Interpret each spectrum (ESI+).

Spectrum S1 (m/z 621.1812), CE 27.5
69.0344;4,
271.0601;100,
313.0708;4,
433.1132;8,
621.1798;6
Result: Likely formula C29H32O15 ([M+H]+, ion C29H33O15+). Confidence 0.92.
Annotated peaks: 69.0344 C4H5O+ | 271.0601 C15H11O5+ | 313.0708 C17H13O6+ | 433.1132 C21H21O10+ | 621.1798 C29H33O15+ (precursor)

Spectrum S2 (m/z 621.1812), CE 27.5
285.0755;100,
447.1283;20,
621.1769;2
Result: Likely formula C29H32O15 ([M+H]+, ion C29H33O15+). Confidence 0.98.
Annotated peaks: 285.0755 C16H13O5+ | 447.1283 C22H23O10+ | 621.1769 C29H33O15+ (precursor)

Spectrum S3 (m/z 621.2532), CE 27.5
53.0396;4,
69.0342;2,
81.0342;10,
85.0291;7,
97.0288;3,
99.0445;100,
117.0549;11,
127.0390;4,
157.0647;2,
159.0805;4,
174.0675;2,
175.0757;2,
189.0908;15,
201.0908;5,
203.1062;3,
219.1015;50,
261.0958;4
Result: Ion formula C31H41O13+; adduct and structure open. Likely class: Lignan glycosides. Confidence 0.99.
Annotated peaks: 81.0342 C5H5O+ | 85.0291 C4H5O2+ | 99.0445 C5H7O2+ | 117.0549 C5H9O3+ | 189.0908 C12H13O2+ | 201.0908 C13H13O2+ | 219.1015 C13H15O3+

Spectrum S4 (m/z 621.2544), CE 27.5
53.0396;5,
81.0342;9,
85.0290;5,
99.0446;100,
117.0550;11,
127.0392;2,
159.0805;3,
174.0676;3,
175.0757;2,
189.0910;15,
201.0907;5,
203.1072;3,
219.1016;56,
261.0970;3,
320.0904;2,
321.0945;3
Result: Ion formula C31H41O13+; adduct and structure open. Confidence 0.99.
Annotated peaks: 53.0396 C4H5+ | 81.0342 C5H5O+ | 85.0290 C4H5O2+ | 99.0446 C5H7O2+ | 117.0550 C5H9O3+ | 189.0910 C12H13O2+ | 201.0907 C13H13O2+ | 219.1016 C13H15O3+

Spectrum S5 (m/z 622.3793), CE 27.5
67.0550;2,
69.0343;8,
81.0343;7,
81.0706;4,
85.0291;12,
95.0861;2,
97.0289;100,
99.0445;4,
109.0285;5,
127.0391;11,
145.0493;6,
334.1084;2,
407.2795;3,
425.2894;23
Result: Likely formula C30H52O12 ([M+NH4]+, ion C30H56NO12+). Confidence 0.99.
Annotated peaks: 69.0343 C4H5O+ | 81.0343 C5H5O+ | 85.0291 C4H5O2+ | 97.0289 C5H5O2+ | 109.0285 C6H5O2+ | 127.0391 C6H7O3+ | 145.0493 C6H9O4+ | 425.2894 C24H41O6+

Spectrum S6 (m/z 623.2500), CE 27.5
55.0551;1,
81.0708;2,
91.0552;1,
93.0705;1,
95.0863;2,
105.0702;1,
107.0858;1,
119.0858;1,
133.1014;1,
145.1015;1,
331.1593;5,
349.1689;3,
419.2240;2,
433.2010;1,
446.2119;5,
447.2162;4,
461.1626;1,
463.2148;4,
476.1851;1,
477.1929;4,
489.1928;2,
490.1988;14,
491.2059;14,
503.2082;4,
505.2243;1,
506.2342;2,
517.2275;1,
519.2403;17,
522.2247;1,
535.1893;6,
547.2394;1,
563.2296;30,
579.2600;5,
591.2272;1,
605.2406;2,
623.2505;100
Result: Likely formula C35H34N4O7 ([M+H]+, ion C35H35N4O7+). Likely class: Tetrapyrroles and derivatives. Confidence 0.92.
Chance of each structure for C35H34N4O7 [M+H]+: CCC1=C(C)c2cc3nc(cc4[nH]c(c5c6[nH]c(cc1n2)c(C)c6C(=O)OC5=O)C(CCC(=O)OC)C4C)C(C)=C3C=CC(=O)O 0.16 | C=CC1=C(C)C2=NC1=CC1=NC(=CC3=NC4=C(C5=NC(=C2)C(C)C5CCC(=O)O)C(O)(C(=O)OC)OC(=O)C4=C3C)C(CC)=C1C (in silico) 0.08 | none of these 0.76
Annotated peaks: 81.0708 C6H9+ | 91.0552 C7H7+ | 93.0705 C7H9+ | 95.0863 C7H11+ | 105.0702 C8H9+ | 107.0858 C8H11+ | 119.0858 C9H11+ | 133.1014 C10H13+ | 145.1015 C11H13+ | 349.1689 C25H21N2+ | 419.2240 C28H27N4+ | 446.2119 C31H28NO2+ | 447.2162 C28H31O5+ | 477.1929 C29H25N4O3+ | 490.1988 C27H28N3O6+ | 491.2059 C29H31O7+ | 506.2342 C33H32NO4+ | 535.1893 C35H25N3O3+• | 563.2296 C33H31N4O5+ loss of C2H4O2 | 579.2600 C34H35N4O5+ loss of CO2 | 605.2406 C35H33N4O6+ loss of H2O | 623.2505 C35H35N4O7+ (precursor)

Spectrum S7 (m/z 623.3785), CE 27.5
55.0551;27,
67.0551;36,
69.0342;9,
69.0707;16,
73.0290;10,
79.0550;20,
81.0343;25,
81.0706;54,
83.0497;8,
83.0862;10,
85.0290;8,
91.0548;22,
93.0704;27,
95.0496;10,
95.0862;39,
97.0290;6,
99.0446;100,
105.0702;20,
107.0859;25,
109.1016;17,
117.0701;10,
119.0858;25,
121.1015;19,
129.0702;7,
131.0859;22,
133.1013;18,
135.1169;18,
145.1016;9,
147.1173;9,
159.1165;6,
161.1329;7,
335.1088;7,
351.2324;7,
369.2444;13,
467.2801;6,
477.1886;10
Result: Best ion formula, uncertain: C34H55O10+. Confidence 0.56.
Annotated peaks: 55.0551 C4H7+ | 67.0551 C5H7+ | 69.0342 C4H5O+ | 69.0707 C5H9+ | 73.0290 C3H5O2+ | 79.0550 C6H7+ | 81.0343 C5H5O+ | 81.0706 C6H9+ | 83.0497 C5H7O+ | 83.0862 C6H11+ | 85.0290 C4H5O2+ | 91.0548 C7H7+ | 93.0704 C7H9+ | 95.0496 C6H7O+ | 95.0862 C7H11+ | 97.0290 C5H5O2+ | 99.0446 C5H7O2+ | 105.0702 C8H9+ | 107.0859 C8H11+ | 109.1016 C8H13+ | 117.0701 C9H9+ | 119.0858 C9H11+ | 121.1015 C9H13+ | 129.0702 C10H9+ | 131.0859 C10H11+ | 133.1013 C10H13+ | 135.1169 C10H15+ | 145.1016 C11H13+ | 147.1173 C11H15+ | 159.1165 C12H15+ | 161.1329 C12H17+

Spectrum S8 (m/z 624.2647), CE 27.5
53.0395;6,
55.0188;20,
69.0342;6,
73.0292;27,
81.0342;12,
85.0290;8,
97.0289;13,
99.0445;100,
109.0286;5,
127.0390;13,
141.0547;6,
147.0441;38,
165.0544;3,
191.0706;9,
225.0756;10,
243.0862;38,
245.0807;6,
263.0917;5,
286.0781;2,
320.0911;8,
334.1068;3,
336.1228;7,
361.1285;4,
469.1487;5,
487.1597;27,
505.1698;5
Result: Likely formula C30H38O13 ([M+NH4]+, ion C30H42NO13+). Likely class: Saccharolipids. Confidence 0.98.
Annotated peaks: 53.0395 C4H5+ | 55.0188 C3H3O+ | 69.0342 C4H5O+ | 73.0292 C3H5O2+ | 81.0342 C5H5O+ | 85.0290 C4H5O2+ | 97.0289 C5H5O2+ | 99.0445 C5H7O2+ | 109.0286 C6H5O2+ | 127.0390 C6H7O3+ | 141.0547 C7H9O3+ | 147.0441 C9H7O2+ | 191.0706 C11H11O3+ | 225.0756 C11H13O5+ | 243.0862 C11H15O6+ | 245.0807 C14H13O4+ | 263.0917 C14H15O5+ | 320.0911 C19H14NO4+ | 336.1228 C20H18NO4+ | 505.1698 C25H29O11+

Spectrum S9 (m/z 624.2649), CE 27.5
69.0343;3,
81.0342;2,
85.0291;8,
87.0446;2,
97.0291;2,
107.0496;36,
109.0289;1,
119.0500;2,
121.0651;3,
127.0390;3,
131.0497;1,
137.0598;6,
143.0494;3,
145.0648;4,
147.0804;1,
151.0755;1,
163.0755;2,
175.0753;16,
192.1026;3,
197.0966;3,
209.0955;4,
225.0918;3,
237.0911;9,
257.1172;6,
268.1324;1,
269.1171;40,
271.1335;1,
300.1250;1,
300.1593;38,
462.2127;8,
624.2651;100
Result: Likely formula C30H41NO13 ([M+H]+, ion C30H42NO13+). Confidence 0.99.
Annotated peaks: 69.0343 C4H5O+ | 81.0342 C5H5O+ | 85.0291 C4H5O2+ | 87.0446 C4H7O2+ | 97.0291 C5H5O2+ | 107.0496 C7H7O+ | 119.0500 C8H7O+ | 121.0651 C8H9O+ | 127.0390 C6H7O3+ | 137.0598 C8H9O2+ | 143.0494 C10H7O+ | 145.0648 C10H9O+ | 163.0755 C10H11O2+ | 175.0753 C11H11O2+ | 192.1026 C11H14NO2+ | 197.0966 C14H13O+ | 209.0955 C15H13O+ | 225.0918 C15H13O2+ | 237.0911 C16H13O2+ | 257.1172 C16H17O3+ | 269.1171 C17H17O3+ | 300.1593 C18H22NO3+ | 462.2127 C24H32NO8+ | 624.2651 C30H42NO13+ (precursor)

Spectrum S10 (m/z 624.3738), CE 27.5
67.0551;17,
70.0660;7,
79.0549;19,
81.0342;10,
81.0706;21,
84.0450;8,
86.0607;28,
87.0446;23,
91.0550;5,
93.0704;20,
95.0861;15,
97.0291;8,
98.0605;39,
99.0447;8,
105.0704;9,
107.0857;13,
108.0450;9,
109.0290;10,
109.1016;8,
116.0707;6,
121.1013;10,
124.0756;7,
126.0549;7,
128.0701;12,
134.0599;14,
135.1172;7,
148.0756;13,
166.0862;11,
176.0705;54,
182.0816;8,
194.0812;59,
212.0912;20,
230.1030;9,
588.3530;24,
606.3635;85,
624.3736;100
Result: Best ion formula, uncertain: C33H54NO10+. Confidence 0.84.
Annotated peaks: 67.0551 C5H7+ | 70.0660 C4H8N+ | 79.0549 C6H7+ | 81.0342 C5H5O+ | 81.0706 C6H9+ | 84.0450 C4H6NO+ | 86.0607 C4H8NO+ | 87.0446 C4H7O2+ | 91.0550 C7H7+ | 93.0704 C7H9+ | 95.0861 C7H11+ | 97.0291 C5H5O2+ | 98.0605 C5H8NO+ | 99.0447 C5H7O2+ | 105.0704 C8H9+ | 107.0857 C8H11+ | 108.0450 C6H6NO+ | 109.0290 C6H5O2+ | 109.1016 C8H13+ | 116.0707 C5H10NO2+ | 121.1013 C9H13+ | 124.0756 C7H10NO+ | 126.0549 C6H8NO2+ | 128.0701 C6H10NO2+ | 134.0599 C8H8NO+ | 135.1172 C10H15+ | 148.0756 C9H10NO+ | 166.0862 C9H12NO2+ | 176.0705 C10H10NO2+ | 182.0816 C9H12NO3+ | 194.0812 C10H12NO3+ | 212.0912 C10H14NO4+ | 230.1030 C10H16NO5+ | 588.3530 C33H50NO8+ loss of 2 H2O | 606.3635 C33H52NO9+ loss of H2O | 624.3736 C33H54NO10+ (precursor)

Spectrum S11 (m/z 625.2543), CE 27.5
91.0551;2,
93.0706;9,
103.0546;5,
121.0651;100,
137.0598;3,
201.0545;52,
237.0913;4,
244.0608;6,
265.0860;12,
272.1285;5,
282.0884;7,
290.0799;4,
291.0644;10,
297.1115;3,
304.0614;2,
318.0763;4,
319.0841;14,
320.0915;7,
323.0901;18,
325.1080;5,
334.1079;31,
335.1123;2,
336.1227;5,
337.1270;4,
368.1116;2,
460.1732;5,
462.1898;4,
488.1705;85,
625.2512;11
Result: Likely formula C36H36N2O8 ([M+H]+, ion C36H37N2O8+). Confidence 0.96.
Chance of each structure for C36H36N2O8 [M+H]+: Cannabisin D, COc1cc(C2c3cc(O)c(OC)cc3C=C(C(=O)NCCc3ccc(O)cc3)C2C(=O)NCCc2ccc(O)cc2)ccc1O 0.10 | Grossamide or its isomer, COc1cc(C2Oc3c(OC)cc(C=CC(=O)NCCc4ccc(O)cc4)cc3C2C(=O)NCCc2ccc(O)cc2)ccc1O 0.09 | Heliotropamide, COc1cc(C=C2C(=O)N(CCc3ccc(O)cc3)C(c3ccc(O)c(OC)c3)C2C(=O)NCCc2ccc(O)cc2)ccc1O 0.05 | COc1cc(C=C(C(=O)NCCc2ccc(O)cc2)C(=Cc2ccc(O)c(OC)c2)C(=O)NCCc2ccc(O)cc2)ccc1O 0.05 | COc1cc(C2c3cc(O)c(OC)cc3C(=CC(=O)NCCc3ccc(O)cc3)C2C(=O)NCCc2ccc(O)cc2)ccc1O 0.05 | none of these 0.66
Annotated peaks: 93.0706 C7H9+ | 103.0546 C8H7+ | 121.0651 C8H9O+ | 201.0545 C12H9O3+ | 237.0913 C16H13O2+ | 244.0608 C13H10NO4+ | 265.0860 C17H13O3+ | 272.1285 C16H18NO3+ | 291.0644 C18H11O4+ | 318.0763 C19H12NO4+ | 319.0841 C19H13NO4+• | 320.0915 C19H14NO4+ | 325.1080 C19H17O5+ | 334.1079 C20H16NO4+ | 336.1227 C20H18NO4+ | 337.1270 C17H21O7+ | 462.1898 C27H28NO6+ | 488.1705 C28H26NO7+ | 625.2512 C36H37N2O8+ (precursor)

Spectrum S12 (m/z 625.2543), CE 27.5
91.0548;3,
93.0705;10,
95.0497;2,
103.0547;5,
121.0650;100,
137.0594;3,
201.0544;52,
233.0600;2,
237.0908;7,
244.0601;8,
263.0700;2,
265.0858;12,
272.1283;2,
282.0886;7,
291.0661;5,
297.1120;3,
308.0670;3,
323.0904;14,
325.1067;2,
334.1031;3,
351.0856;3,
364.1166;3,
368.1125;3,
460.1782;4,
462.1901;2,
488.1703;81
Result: Likely formula C36H36N2O8 ([M+H]+, ion C36H37N2O8+). Confidence 0.98.
Chance of each structure for C36H36N2O8 [M+H]+: Cannabisin D, COc1cc(C2c3cc(O)c(OC)cc3C=C(C(=O)NCCc3ccc(O)cc3)C2C(=O)NCCc2ccc(O)cc2)ccc1O 0.10 | Grossamide or its isomer, COc1cc(C2Oc3c(OC)cc(C=CC(=O)NCCc4ccc(O)cc4)cc3C2C(=O)NCCc2ccc(O)cc2)ccc1O 0.09 | Heliotropamide, COc1cc(C=C2C(=O)N(CCc3ccc(O)cc3)C(c3ccc(O)c(OC)c3)C2C(=O)NCCc2ccc(O)cc2)ccc1O 0.05 | COc1cc(C=C(C(=O)NCCc2ccc(O)cc2)C(=Cc2ccc(O)c(OC)c2)C(=O)NCCc2ccc(O)cc2)ccc1O 0.05 | COc1cc(C2c3cc(O)c(OC)cc3C(=CC(=O)NCCc3ccc(O)cc3)C2C(=O)NCCc2ccc(O)cc2)ccc1O 0.05 | none of these 0.66
Annotated peaks: 93.0705 C7H9+ | 103.0547 C8H7+ | 121.0650 C8H9O+ | 201.0544 C12H9O3+ | 237.0908 C16H13O2+ | 244.0601 C13H10NO4+ | 265.0858 C17H13O3+ | 291.0661 C18H11O4+ | 323.0904 C19H15O5+ | 488.1703 C28H26NO7+

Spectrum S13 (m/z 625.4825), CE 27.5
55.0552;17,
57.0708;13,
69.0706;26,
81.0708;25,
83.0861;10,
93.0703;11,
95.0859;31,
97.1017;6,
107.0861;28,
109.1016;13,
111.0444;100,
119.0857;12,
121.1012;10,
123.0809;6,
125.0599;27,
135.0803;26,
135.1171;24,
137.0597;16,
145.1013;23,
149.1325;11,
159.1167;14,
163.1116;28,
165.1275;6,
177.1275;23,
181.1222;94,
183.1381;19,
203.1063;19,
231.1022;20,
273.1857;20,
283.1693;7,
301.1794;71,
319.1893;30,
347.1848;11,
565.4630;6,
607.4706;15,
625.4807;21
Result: Level 4: C40H65O5+.
Annotated peaks: 55.0552 C4H7+ | 57.0708 C4H9+ | 69.0706 C5H9+ | 81.0708 C6H9+ | 83.0861 C6H11+ | 93.0703 C7H9+ | 95.0859 C7H11+ | 97.1017 C7H13+ | 107.0861 C8H11+ | 109.1016 C8H13+ | 111.0444 C6H7O2+ | 119.0857 C9H11+ | 121.1012 C9H13+ | 123.0809 C8H11O+ | 125.0599 C7H9O2+ | 135.0803 C9H11O+ | 135.1171 C10H15+ | 137.0597 C8H9O2+ | 145.1013 C11H13+ | 149.1325 C11H17+ | 159.1167 C12H15+ | 163.1116 C11H15O+ | 165.1275 C11H17O+ | 177.1275 C12H17O+ | 181.1222 C11H17O2+ | 183.1381 C11H19O2+ | 203.1063 C13H15O2+ | 231.1022 C14H15O3+ | 273.1857 C18H25O2+ | 283.1693 C19H23O2+ | 301.1794 C19H25O3+ | 319.1893 C19H27O4+ | 347.1848 C20H27O5+ | 565.4630 C38H61O3+ loss of C2H4O2 | 607.4706 C40H63O4+ loss of H2O | 625.4807 C40H65O5+ (precursor)

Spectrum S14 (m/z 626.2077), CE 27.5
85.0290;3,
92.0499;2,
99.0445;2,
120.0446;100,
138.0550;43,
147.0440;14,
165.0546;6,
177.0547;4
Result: Best ion formula, uncertain: C28H36NO15+. Confidence 0.81.
Annotated peaks: 120.0446 C7H6NO+ | 138.0550 C7H8NO2+ | 147.0440 C9H7O2+ | 165.0546 C9H9O3+ | 177.0547 C10H9O3+

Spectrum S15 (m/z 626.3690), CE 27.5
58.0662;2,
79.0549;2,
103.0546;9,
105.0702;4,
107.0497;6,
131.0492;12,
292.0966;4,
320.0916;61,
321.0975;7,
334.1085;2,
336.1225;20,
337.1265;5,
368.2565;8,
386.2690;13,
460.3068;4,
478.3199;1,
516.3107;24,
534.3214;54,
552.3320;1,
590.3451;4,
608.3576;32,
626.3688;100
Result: Formula only (level 4): ion C36H52NO8+; adduct uncertain.
Annotated peaks: 103.0546 C8H7+ | 105.0702 C8H9+ | 107.0497 C7H7O+ | 131.0492 C9H7O+ | 292.0966 C18H14NO3+ | 320.0916 C19H14NO4+ | 336.1225 C20H18NO4+ | 368.2565 C21H36O5+• | 386.2690 C24H36NO3+ | 460.3068 C27H42NO5+ | 516.3107 C33H42NO4+ | 534.3214 C33H44NO5+ loss of C3H8O3 | 608.3576 C36H50NO7+ loss of H2O | 626.3688 C36H52NO8+ (precursor)

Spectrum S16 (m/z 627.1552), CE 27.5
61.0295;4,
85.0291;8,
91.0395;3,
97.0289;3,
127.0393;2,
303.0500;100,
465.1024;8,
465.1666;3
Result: Quercetin 3-O-sophoroside, O=c1c(OC2OC(CO)C(O)C(O)C2OC2OC(CO)C(O)C(O)C2O)c(-c2ccc(O)c(O)c2)oc2cc(O)cc(O)c12 or a close isomer (C27H30O17, [M+H]+). Likely class: Flavonoids. Confidence 0.94.
Chance of each structure for C27H30O17 [M+H]+: q-Gal-glu, O=c1c(OC2OC(CO)C(O)C(O)C2O)c(-c2ccc(O)c(O)c2)oc2cc(OC3OC(CO)C(O)C(O)C3O)cc(O)c12 0.24 | Quercetin 3-gentiobioside, O=c1c(OC2OC(COC3OC(CO)C(O)C(O)C3O)C(O)C(O)C2O)c(-c2ccc(O)c(O)c2)oc2cc(O)cc(O)c12 0.07 | Quercetin 3-O-sophoroside, O=c1c(OC2OC(CO)C(O)C(O)C2OC2OC(CO)C(O)C(O)C2O)c(-c2ccc(O)c(O)c2)oc2cc(O)cc(O)c12 0.07 | Quercetin-3,4'-O-di-beta-glucoside, O=c1c(OC2OC(CO)C(O)C(O)C2O)c(-c2ccc(OC3OC(CO)C(O)C(O)C3O)c(O)c2)oc2cc(O)cc(O)c12 0.04 | Quercetin 3-beta-laminaribioside, O=c1c(OC2OC(CO)C(O)C(OC3OC(CO)C(O)C(O)C3O)C2O)c(-c2ccc(O)c(O)c2)oc2cc(O)cc(O)c12 0.04 | none of these 0.54
Annotated peaks: 85.0291 C4H5O2+ | 303.0500 C15H11O7+ | 465.1024 C21H21O12+

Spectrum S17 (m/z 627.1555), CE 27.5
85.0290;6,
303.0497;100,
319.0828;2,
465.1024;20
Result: Quercetin 3-O-sophoroside, O=c1c(OC2OC(CO)C(O)C(O)C2OC2OC(CO)C(O)C(O)C2O)c(-c2ccc(O)c(O)c2)oc2cc(O)cc(O)c12 or a close isomer (C27H30O17, [M+H]+). Likely class: Flavonoids. Confidence 0.94.
Chance of each structure for C27H30O17 [M+H]+: q-Gal-glu, O=c1c(OC2OC(CO)C(O)C(O)C2O)c(-c2ccc(O)c(O)c2)oc2cc(OC3OC(CO)C(O)C(O)C3O)cc(O)c12 0.24 | Quercetin 3-gentiobioside, O=c1c(OC2OC(COC3OC(CO)C(O)C(O)C3O)C(O)C(O)C2O)c(-c2ccc(O)c(O)c2)oc2cc(O)cc(O)c12 0.07 | Quercetin 3-O-sophoroside, O=c1c(OC2OC(CO)C(O)C(O)C2OC2OC(CO)C(O)C(O)C2O)c(-c2ccc(O)c(O)c2)oc2cc(O)cc(O)c12 0.07 | Quercetin-3,4'-O-di-beta-glucoside, O=c1c(OC2OC(CO)C(O)C(O)C2O)c(-c2ccc(OC3OC(CO)C(O)C(O)C3O)c(O)c2)oc2cc(O)cc(O)c12 0.04 | Quercetin 3-beta-laminaribioside, O=c1c(OC2OC(CO)C(O)C(OC3OC(CO)C(O)C(O)C3O)C2O)c(-c2ccc(O)c(O)c2)oc2cc(O)cc(O)c12 0.04 | none of these 0.54
Annotated peaks: 85.0290 C4H5O2+ | 303.0497 C15H11O7+ | 465.1024 C21H21O12+

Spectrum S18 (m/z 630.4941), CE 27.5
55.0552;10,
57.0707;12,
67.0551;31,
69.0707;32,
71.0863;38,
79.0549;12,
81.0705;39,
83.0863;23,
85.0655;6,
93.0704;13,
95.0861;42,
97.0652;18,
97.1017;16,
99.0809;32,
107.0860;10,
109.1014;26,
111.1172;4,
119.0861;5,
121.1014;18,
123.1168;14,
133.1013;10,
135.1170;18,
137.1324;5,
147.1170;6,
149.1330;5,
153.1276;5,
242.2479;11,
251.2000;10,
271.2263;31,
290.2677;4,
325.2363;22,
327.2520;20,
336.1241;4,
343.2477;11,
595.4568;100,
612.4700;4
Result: Likely formula C35H64O8 ([M+NH4]+, ion C35H68NO8+). Confidence 0.99.
Annotated peaks: 55.0552 C4H7+ | 57.0707 C4H9+ | 67.0551 C5H7+ | 69.0707 C5H9+ | 71.0863 C5H11+ | 79.0549 C6H7+ | 81.0705 C6H9+ | 83.0863 C6H11+ | 85.0655 C5H9O+ | 93.0704 C7H9+ | 95.0861 C7H11+ | 97.0652 C6H9O+ | 97.1017 C7H13+ | 99.0809 C6H11O+ | 107.0860 C8H11+ | 109.1014 C8H13+ | 111.1172 C8H15+ | 119.0861 C9H11+ | 121.1014 C9H13+ | 123.1168 C9H15+ | 133.1013 C10H13+ | 135.1170 C10H15+ | 137.1324 C10H17+ | 147.1170 C11H15+ | 149.1330 C11H17+ | 153.1276 C10H17O+ | 242.2479 C15H32NO+ | 251.2000 C16H27O2+ | 271.2263 C16H31O3+ | 325.2363 C19H33O4+ | 327.2520 C19H35O4+ | 343.2477 C19H35O5+ | 595.4568 C35H63O7+ loss of H2O + NH3

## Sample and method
Study organism: Coptis chinensis
MS platform: Q Exactive
Dataset: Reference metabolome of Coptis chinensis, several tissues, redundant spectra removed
